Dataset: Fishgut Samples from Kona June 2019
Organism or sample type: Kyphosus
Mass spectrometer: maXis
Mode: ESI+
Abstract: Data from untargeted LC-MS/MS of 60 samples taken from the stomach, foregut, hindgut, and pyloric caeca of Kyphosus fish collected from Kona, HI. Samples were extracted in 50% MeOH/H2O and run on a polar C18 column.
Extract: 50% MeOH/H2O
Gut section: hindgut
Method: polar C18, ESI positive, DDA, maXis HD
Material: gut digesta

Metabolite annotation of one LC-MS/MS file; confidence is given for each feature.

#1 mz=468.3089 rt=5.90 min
468.310 (101) <C22H47NO7P+ (precursor)> / 398.244 (79) / 298.237 (118) <C17H32NO3+> / 286.248 (185) / 285.243 (999) <C17H33O3+> / 211.206 (63) <C14H27O+> / 184.074 (467) <C5H15NO4P+> / 173.022 (79) <C3H10O6P+> / 155.011 (193) <C3H8O5P+> / 106.050 (56) <C3H8NO3+> / 104.107 (86) <C5H14NO+> / 98.983 (46) / 95.085 (62) <C7H11+> / 88.040 (78)
Identity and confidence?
[M+H]+ of LPC 14:0, C22H46NO7P (rule-based lipid annotation).

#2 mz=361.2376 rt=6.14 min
361.238 (476) <C22H33O4+ (precursor)> / 343.228 (226) <C22H31O3+ (H2O lost)> / 189.127 (340) <C13H17O+> / 187.112 (360) <C13H15O+> / 165.128 (581) <C11H17O+> / 149.096 (999) <C10H13O+> / 147.117 (493) <C11H15+> / 145.101 (264) <C11H13+> / 135.081 (404) <C9H11O+> / 123.080 (304) <C8H11O+> / 119.086 (251) <C9H11+> / 107.086 (229) <C8H11+> / 105.070 (228) <C8H9+> / 95.085 (199) <C7H11+>
Which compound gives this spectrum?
Composition C22H33O4+; not identified further. (p = 1.00)

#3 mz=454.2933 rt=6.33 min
315.278 (35) / 314.278 (225) / 313.273 (999) <C19H37O3+> / 285.243 (96) <C17H33O3+> / 283.283 (25) / 283.228 (72) / 282.278 (142) <C18H36NO+> / 257.245 (24) / 239.236 (26) / 173.023 (23) / 155.011 (42) <C3H8O5P+> / 109.101 (30) / 98.984 (28) / 95.086 (32)
Identity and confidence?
LPE 16:0, C21H44NO7P, [M+H]+; lysophosphatidylethanolamine by its class-specific fragments.
